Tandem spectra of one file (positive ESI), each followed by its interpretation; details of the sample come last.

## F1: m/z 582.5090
> 50 %: 311.2590 [C19H35O3+], 547.4716 [C35H63O4+ (H2O + NH3 lost)]. 10–50 %: 564.5406. ≤ 10 %: 135.1149, 81.0718, 283.2268 [C17H31O3+], 339.2936, 95.0872, 237.2196, 83.0867.
Result: Level 3: DG 16:1_16:1 | C35H64O5 | [M+NH4]+. Double-bond positions are not determined. Retention time: 11.0 min.

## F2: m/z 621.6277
> 50 %: 621.6295 [C40H81N2O2+ (precursor)]. 10–50 %: 383.4017 [C24H51N2O+], 355.3658 [C22H47N2O+]. ≤ 10 %: 100.1127 [C6H14N+], 338.3488, 366.3716 [C24H48NO+], 603.6165 [C40H79N2O+ (H2O lost)], 117.1393 [C6H17N2+], 338.3641, 83.0882.
Result: C40H81N2O2+; most likely C40H80N2O2 as [M+H]+. No structure assigned. Retention time: 11.8 min.
Chance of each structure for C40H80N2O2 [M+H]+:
  CCCCCCCCCCCCCCCCCC(=O)NCCCCCCNC(=O)CCCCCCCCCCCCCCC (in silico) (19%)
  N-[(5R)-5-(hexadecanoylamino)hexyl]octadecanamide, CCCCCCCCCCCCCCCCCC(=O)NCCCCC(C)NC(=O)CCCCCCCCCCCCCCC (7%)
  N-[(2R)-6-(hexadecanoylamino)hexan-2-yl]octadecanamide, CCCCCCCCCCCCCCCCCC(=O)NC(C)CCCCNC(=O)CCCCCCCCCCCCCCC (4%)
  other (70%)

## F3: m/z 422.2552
> 50 %: 181.0856 [C10H13O3+], 133.0643 [C9H9O+]. 10–50 %: 105.0698 [C8H9+], 107.0484 [C7H7O+], 163.0731, 147.0798 [C10H11O+], 215.1295 [C11H19O4+], 350.2476 [C21H34O4+•], 145.0664, 119.0845 [C9H11+].
Result: C23H36NO6+; most likely C23H32O6 as [M+NH4]+. No structure assigned. Retention time: 11.1 min.

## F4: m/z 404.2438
> 50 %: 133.0645 [C9H9O+], 163.0765 [C10H11O2+], 147.0799 [C10H11O+], 107.0483 [C7H7O+]. 10–50 %: 145.0649 [C10H9O+], 105.0698 [C8H9+], 237.1458, 91.0555 [C7H7+], 121.0649 [C8H9O+], 263.1652 [C16H23O3+ (C7H11NO2 lost)].
Result: The ion is C23H34NO5+. Retention time: 11.0 min.

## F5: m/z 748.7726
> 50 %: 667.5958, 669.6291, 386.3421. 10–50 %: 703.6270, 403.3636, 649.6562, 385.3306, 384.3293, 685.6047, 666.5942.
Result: Not annotated. Retention time: 12.5 min.

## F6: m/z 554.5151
> 50 %: 264.2693 [C18H34N+], 536.4988. 10–50 %: 518.4923 [C34H64NO2+ (2 H2O lost)], 252.2702 [C17H34N+], 506.4932 [C33H64NO2+ (CH4O2 lost)]. ≤ 10 %: 282.2802 [C18H36NO+], 272.2556, 255.2373, 80.0517, 164.0772.
Result: C34H68NO4+; most likely C34H67NO4 as [M+H]+. No structure assigned. Retention time: 11.1 min.

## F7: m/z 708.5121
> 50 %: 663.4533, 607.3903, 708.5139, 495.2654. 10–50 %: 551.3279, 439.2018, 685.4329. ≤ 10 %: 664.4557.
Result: No annotation. Retention time: 10.9 min.

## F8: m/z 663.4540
> 50 %: 495.2642 [C30H40O4P+ (C12H24 lost)], 551.3268 [C34H48O4P+ (C8H16 lost)], 607.3887 [C38H56O4P+ (C4H8 lost)], 663.4509 [C42H64O4P+ (precursor)]. 10–50 %: 439.2028 [C26H32O4P+], 383.1410 [C22H24O4P+]. ≤ 10 %: 327.0782, 496.2640, 552.3291.
Result: Tris(2,4-di-tert-butylphenyl)phosphate, C42H63O4P, [M+H]+, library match (level 2). SMILES CC(C)(C)c1ccc(OP(=O)(Oc2ccc(C(C)(C)C)cc2C(C)(C)C)Oc2ccc(C(C)(C)C)cc2C(C)(C)C)c(C(C)(C)C)c1 Co-elutes with F7, which gives this ion as a fragment: possibly formed in the source. Retention time: 10.9 min.

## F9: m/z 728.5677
> 50 %: 710.5551 [C41H76NO8+ (H2O lost)], 548.5040 [C35H66NO3+ (C6H12O6 lost)], 276.2684 [C19H34N+]. 10–50 %: 530.4931 [C35H64NO2+ (C6H14O7 lost)], 532.5068 [C35H66NO2+ (C6H12O7 lost)], 259.2415 [C19H31+]. ≤ 10 %: 368.3157 [C22H42NO3+], 272.2578 [C16H34NO2+], 728.5656 [C41H78NO9+ (precursor)], 294.2785 [C19H36NO+].
Result: C41H78NO9+; most likely C41H77NO9 as [M+H]+. No structure assigned. Retention time: 10.7 min.

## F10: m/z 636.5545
> 50 %: 601.5131, 339.2911 [C21H39O3+], 337.2745 [C21H37O3+]. 10–50 %: 619.5141, 619.5386. ≤ 10 %: 601.4511, 602.5024, 95.0884, 263.2359 [C18H31O+], 109.1021.
Result: Lipid: DG 18:1_18:2 (C39H70O5, [M+NH4]+). Retention time: 11.5 min.

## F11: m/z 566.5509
> 50 %: 282.2784 [C18H36NO+], 310.3096 [C20H40NO+]. 10–50 %: 300.2875 [C18H38NO2+], 328.3178, 566.5555 [C36H72NO3+ (precursor)], 195.0354, 311.3012. ≤ 10 %: 283.2709, 145.0644, 163.0774.
Result: C36H72NO3+; most likely C36H71NO3 as [M+H]+. No structure assigned. Retention time: 12.3 min.
Chance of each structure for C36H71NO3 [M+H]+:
  N-hexadecanoyl-N-(2-hydroxyethyl)octadecanamide, CCCCCCCCCCCCCCCCCC(=O)N(CCO)C(=O)CCCCCCCCCCCCCCC (6%)
  CCCCCCCCCCCCCCCCCC(=O)NCCOC(=O)CCCCCCCCCCCCCCC (in silico) (3%)
  CCCCCCCCCCCCCCCCCC(=O)OCCNC(=O)CCCCCCCCCCCCCCC (in silico) (3%)
  other (88%)

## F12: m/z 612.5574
> 50 %: 339.2865, 577.5141, 313.2727 [C19H37O3+]. 10–50 %: 594.5612. ≤ 10 %: 239.2287, 338.2440, 325.2733 [C20H37O3+], 163.0744 [C10H11O2+], 357.0871, 356.0682.
Result: diacylglycerol; DG 16:0_18:1; C37H70O5; [M+NH4]+. Retention time: 12.0 min.

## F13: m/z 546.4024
> 50 %: 529.3735 [C29H53O8+ (NH3 lost)], 291.2261. 10–50 %: 247.2060 [C17H27O+], 403.2398. ≤ 10 %: 403.2186, 89.0541.
Result: C29H56NO8+; most likely C29H52O8 as [M+NH4]+. No structure assigned. Retention time: 11.1 min.
Chance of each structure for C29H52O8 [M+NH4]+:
  CCCCCCCCCc1ccc(OCCOCCOCCOCCOCCOCCOCCO)cc1 (30%)
  CCCCCCC(C)(C)c1ccc(OCCOCCOCCOCCOCCOCCOCCO)cc1 (26%)
  CC(C)CCCCCCc1ccc(OCCOCCOCCOCCOCCOCCOCCO)cc1 (4%)
  other (40%)

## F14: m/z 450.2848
> 50 %: 133.0658 [C9H9O+], 147.0821, 181.0885 [C13H11N+•]. 10–50 %: 433.2589 [C25H37O6+ (NH3 lost)], 391.2105 [C22H31O6+ (C3H9N lost)], 107.0486 [C7H7O+], 105.0708 [C8H9+], 121.0659 [C8H9O+], 163.0766 [C10H11O2+], 135.0759.
Result: The ion is C25H40NO6+. Retention time: 11.0 min.

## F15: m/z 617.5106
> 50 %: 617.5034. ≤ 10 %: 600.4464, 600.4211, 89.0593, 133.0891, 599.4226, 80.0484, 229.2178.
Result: Not annotated. Retention time: 12.0 min.

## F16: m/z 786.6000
> 50 %: 786.5963 [C44H85NO8P+ (precursor)], 184.0728 [C5H15NO4P+]. 10–50 %: 383.3981. ≤ 10 %: 647.6636, 102.1280 [C6H16N+], 381.3927, 647.6371 [C43H83O3+ (CH2NO5P lost)], 669.6494, 667.6188, 664.4547.
Result: PC 36:2, C44H84NO8P, [M+H]+; phosphatidylcholine by its class-specific fragments. Retention time: 11.1 min.

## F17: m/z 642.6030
> 50 %: 642.5996 [C39H80NO5+ (precursor)]. 10–50 %: 624.5877 [C39H78NO4+ (H2O lost)], 312.3231, 294.3136 [C20H40N+]. ≤ 10 %: 606.5745, 563.4664, 588.5692 [C39H74NO2+ (3 H2O lost)], 330.2999 [C19H40NO3+], 360.3279, 624.4521.
Result: Lipid Cer 39:0;O4 (C39H79NO5, [M+H]+); chains and positions are not fixed. Retention time: 11.7 min.

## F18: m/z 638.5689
> 50 %: 339.2890 [C21H39O3+], 603.5327 [C39H71O4+ (H2O + NH3 lost)]. 10–50 %: 620.6142. ≤ 10 %: 621.5609, 265.2528, 382.3900.
Result: Head-group and chain ions give diacylglycerol: DG 18:1_18:1, C39H72O5, [M+NH4]+. Retention time: 12.0 min.

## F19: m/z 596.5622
> 50 %: 578.5466 [C37H72NO3+ (H2O lost)]. 10–50 %: 596.5567 [C37H74NO4+ (precursor)], 284.2953 [C18H38NO+], 560.5314, 266.2839 [C18H36N+]. ≤ 10 %: 325.2657, 561.4854, 254.2808, 311.2578, 267.2667.
Result: C37H74NO4+; most likely C37H73NO4 as [M+H]+. No structure assigned. Retention time: 11.4 min.

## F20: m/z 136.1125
> 50 %: 91.0550 [C7H7+ (C2H7N lost)], 121.0877 [C8H11N+•], 120.0810 [C8H10N+ (CH4 lost)], 136.1114 [C9H14N+ (precursor)]. 10–50 %: 65.0401, 77.0394 [C6H5+ (C3H9N lost)], 106.0646 [C7H8N+ (C2H6 lost)], 109.0114, 79.0558, 119.0511.
Result: The ion is C9H14N+. Retention time: 10.7 min.

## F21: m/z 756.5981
> 50 %: 738.5858 [C43H80NO8+ (H2O lost)]. 10–50 %: 576.5317 [C37H70NO3+ (C6H12O6 lost)], 558.5214, 276.2684 [C19H34N+]. ≤ 10 %: 396.3434, 259.2424 [C19H31+], 300.2888 [C18H38NO2+], 560.5419 [C37H70NO2+ (C6H12O7 lost)], 277.2537.
Result: C43H82NO9+; most likely C43H81NO9 as [M+H]+. No structure assigned. Retention time: 11.2 min.

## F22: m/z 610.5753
> 50 %: 592.5649 [C38H74NO3+ (H2O lost)]. 10–50 %: 610.5723 [C38H76NO4+ (precursor)], 355.0718. ≤ 10 %: 356.0673, 338.3410 [C22H44NO+], 320.3333 [C22H42N+], 267.0010, 334.3457, 281.0497, 574.5663.
Result: C38H76NO4+; most likely C38H75NO4 as [M+H]+. No structure assigned. Retention time: 11.9 min.

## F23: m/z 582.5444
> 50 %: 564.5353 [C36H70NO3+ (H2O lost)]. 10–50 %: 582.5476 [C36H72NO4+ (precursor)], 546.5229 [C36H68NO2+ (2 H2O lost)]. ≤ 10 %: 278.2864 [C19H36N+], 324.3300, 518.5298 [C35H68NO+ (CH2O2 + H2O lost)], 266.2879.
Result: C36H72NO4+; most likely C36H71NO4 as [M+H]+. No structure assigned. Retention time: 11.4 min.

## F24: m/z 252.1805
> 50 %: 73.0293 [C3H5O2+ (C8H21NO3 lost)]. 10–50 %: 89.0599 [C4H9O2+ (C7H17NO3 lost)], 207.1541, 45.0370, 101.0967 [C6H13O+ (C5H13NO4 lost)]. ≤ 10 %: 207.1702, 133.0856 [C6H13O3+ (C5H13NO2 lost)], 145.1210, 57.0728, 151.1015.
Result: The ion is C11H26NO5+. This ion alone may not settle the call. Retention time: 11.0 min.

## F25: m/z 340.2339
> 50 %: 295.2132 [C14H31O6+ (CH3NO lost)], 89.0609 [C4H9O2+], 340.2341 [C15H34NO7+ (precursor)]. 10–50 %: 45.0375, 73.0284 [C3H5O2+], 239.1467, 101.0973 [C6H13O+], 57.0719, 177.1147 [C11H15NO+•], 133.0840.
Result: C15H34NO7+; most likely C15H30O7 as [M+NH4]+. No structure assigned. Retention time: 12.7 min.
Chance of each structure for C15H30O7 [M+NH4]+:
  CCCCOCCOCCOCCOCCOCCOC=O (in silico) (23%)
  other (77%)

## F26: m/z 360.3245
> 50 %: 276.2343 [C18H30NO+ (C6H12 lost)], 318.2810 [C21H36NO+ (C3H6 lost)]. 10–50 %: 94.0652 [C6H8N+], 360.3203, 163.0744. ≤ 10 %: 343.0956, 136.1146, 46.0681, 145.0515, 85.0288.
Result: C24H42NO+; most likely C24H41NO as [M+H]+. No structure assigned. Retention time: 12.6 min.
Chance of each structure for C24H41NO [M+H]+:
  CCCCCCCCCCCC(=O)Nc1c(C(C)C)cccc1C(C)C (in silico) (17%)
  other (83%)

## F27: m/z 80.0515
> 50 %: 80.0488 [C5H6N+ (precursor)]. 10–50 %: 53.0396 [C4H5+ (HCN lost)], 78.0336, 51.0241 [C4H3+ (CH3N lost)]. ≤ 10 %: 50.0169.
Result: The ion is C5H6N+. Retention time: 13.2 min.

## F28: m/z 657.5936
> 50 %: 639.5827 [C42H75N2O2+ (H2O lost)]. 10–50 %: 358.3112 [C24H40NO+], 384.3283 [C26H42NO+], 401.3520 [C26H45N2O+], 657.5837, 375.3428. ≤ 10 %: 355.2969, 105.0705 [C8H9+], 604.5483 [C42H70NO+ (2 H2O + NH3 lost)], 375.3267 [C25H43O2+].
Result: C42H77N2O3+; most likely C42H76N2O3 as [M+H]+. No structure assigned. Retention time: 10.7 min.

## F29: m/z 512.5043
> 50 %: 494.4920 [C32H64NO2+ (H2O lost)]. 10–50 %: 512.5040 [C32H66NO3+ (precursor)], 270.2775 [C17H36NO+], 242.2481 [C15H32NO+], 252.2682 [C17H34N+]. ≤ 10 %: 477.4436, 476.4857.
Result: C32H66NO3+; most likely C32H65NO3 as [M+H]+. No structure assigned. Retention time: 10.8 min.

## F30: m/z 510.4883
> 50 %: 264.2680 [C18H34N+], 492.4758 [C32H62NO2+ (H2O lost)], 236.2380 [C16H30N+]. 10–50 %: 133.0625, 208.2053 [C14H26N+], 282.2791 [C18H36NO+], 231.2483, 462.4702 [C31H60NO+ (CH4O2 lost)], 181.0837, 107.0505.
Result: Fragments are those of a ceramide. Mass fits Cer 32:1;O2, C32H63NO3, as [M+H]+. Retention time: 10.8 min.

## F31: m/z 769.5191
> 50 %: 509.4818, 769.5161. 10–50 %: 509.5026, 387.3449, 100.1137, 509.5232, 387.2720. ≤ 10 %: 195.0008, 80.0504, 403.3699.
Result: Not annotated. Retention time: 12.6 min.

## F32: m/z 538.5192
> 50 %: 264.2664, 520.5022. 10–50 %: 208.2052 [C14H26N+], 252.2701 [C17H34N+], 282.2770 [C18H36NO+]. ≤ 10 %: 502.5042, 283.0459, 256.2544, 236.2312, 296.2534.
Result: Lipid: Cer 18:1;O2/16:0 (C34H67NO3, [M+H]+). Retention time: 11.3 min.

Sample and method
Source given for the study: unidentified soil organisms
Instrument: TripleTOF 5600
Run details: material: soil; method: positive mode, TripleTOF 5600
Dataset: Nitrogen deposition soil samples
Repository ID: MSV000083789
